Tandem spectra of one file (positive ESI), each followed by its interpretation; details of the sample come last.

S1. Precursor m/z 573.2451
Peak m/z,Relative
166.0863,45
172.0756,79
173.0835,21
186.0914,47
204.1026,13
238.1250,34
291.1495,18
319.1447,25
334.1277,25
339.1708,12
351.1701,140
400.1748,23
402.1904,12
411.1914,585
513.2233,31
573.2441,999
Likely formula C29H36N2O10 ([M+H]+, ion C29H37N2O10+). Estimated probability 0.96. RT = 4.0 min.
Assigned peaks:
573.2441 = precursor
513.2233 = C27H33N2O8+ (loss of C2H4O2)
411.1914 = C23H27N2O5+
351.1701 = C21H23N2O3+
319.1447 = C20H19N2O2+
186.0914 = C12H12NO+
172.0756 = C11H10NO+
166.0863 = C9H12NO2+

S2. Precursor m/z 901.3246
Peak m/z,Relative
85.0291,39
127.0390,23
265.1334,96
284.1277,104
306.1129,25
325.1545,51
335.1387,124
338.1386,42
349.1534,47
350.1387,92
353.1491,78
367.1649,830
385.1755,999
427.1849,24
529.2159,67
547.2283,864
No confident match or formula. RT = 4.0 min

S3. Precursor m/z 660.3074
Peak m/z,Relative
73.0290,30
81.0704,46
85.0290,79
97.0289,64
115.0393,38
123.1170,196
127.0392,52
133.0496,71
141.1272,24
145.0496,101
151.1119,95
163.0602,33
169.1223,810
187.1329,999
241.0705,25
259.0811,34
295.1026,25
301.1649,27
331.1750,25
Likely formula C27H46O17 ([M+NH4]+, ion C27H50NO17+). Estimated probability 0.99. RT = 3.9 min.
Assigned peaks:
187.1329 = C10H19O3+
169.1223 = C10H17O2+
151.1119 = C10H15O+
145.0496 = C6H9O4+
133.0496 = C5H9O4+
127.0392 = C6H7O3+
123.1170 = C9H15+
97.0289 = C5H5O2+
85.0290 = C4H5O2+
81.0704 = C6H9+

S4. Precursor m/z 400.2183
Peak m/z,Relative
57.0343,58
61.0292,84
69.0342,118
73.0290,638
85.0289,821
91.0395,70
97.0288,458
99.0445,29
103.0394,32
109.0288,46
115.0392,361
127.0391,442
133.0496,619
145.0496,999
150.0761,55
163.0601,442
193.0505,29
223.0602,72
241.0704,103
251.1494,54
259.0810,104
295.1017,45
Likely formula C16H30O10 ([M+NH4]+, ion C16H34NO10+). Likely class: Fatty Acyls. Estimated probability 1.00. RT = 3.9 min.
Chance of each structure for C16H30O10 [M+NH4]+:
CC(C)CCOC1OC(COC2OCC(O)C(O)C2O)C(O)C(O)C1O 0.10
CCCCCOC1OC(COC2OCC(O)C(O)C2O)C(O)C(O)C1O (in silico) 0.08
not listed 0.82
Assigned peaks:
251.1494 = C11H23O6+
163.0601 = C6H11O5+
150.0761 = C5H12NO4+
145.0496 = C6H9O4+
133.0496 = C5H9O4+
127.0391 = C6H7O3+
115.0392 = C5H7O3+
109.0288 = C6H5O2+
97.0288 = C5H5O2+
91.0395 = C3H7O3+
85.0289 = C4H5O2+
73.0290 = C3H5O2+
69.0342 = C4H5O+
61.0292 = C2H5O2+
57.0343 = C3H5O+

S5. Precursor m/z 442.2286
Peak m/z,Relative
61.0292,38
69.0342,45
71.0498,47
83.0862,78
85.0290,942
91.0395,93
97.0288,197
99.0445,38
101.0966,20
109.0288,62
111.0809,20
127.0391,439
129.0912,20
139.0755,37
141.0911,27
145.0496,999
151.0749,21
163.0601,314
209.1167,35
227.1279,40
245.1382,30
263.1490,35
Likely formula C18H32O11 ([M+NH4]+, ion C18H36NO11+). Likely class: Fatty Acyls. Estimated probability 0.99. RT = 3.9 min.
Assigned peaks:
163.0601 = C6H11O5+
145.0496 = C6H9O4+
127.0391 = C6H7O3+
109.0288 = C6H5O2+
97.0288 = C5H5O2+
91.0395 = C3H7O3+
85.0290 = C4H5O2+
83.0862 = C6H11+
71.0498 = C4H7O+
69.0342 = C4H5O+

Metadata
Sample origin: Hedera canariensis
MS platform: Orbitrap Fusion
Study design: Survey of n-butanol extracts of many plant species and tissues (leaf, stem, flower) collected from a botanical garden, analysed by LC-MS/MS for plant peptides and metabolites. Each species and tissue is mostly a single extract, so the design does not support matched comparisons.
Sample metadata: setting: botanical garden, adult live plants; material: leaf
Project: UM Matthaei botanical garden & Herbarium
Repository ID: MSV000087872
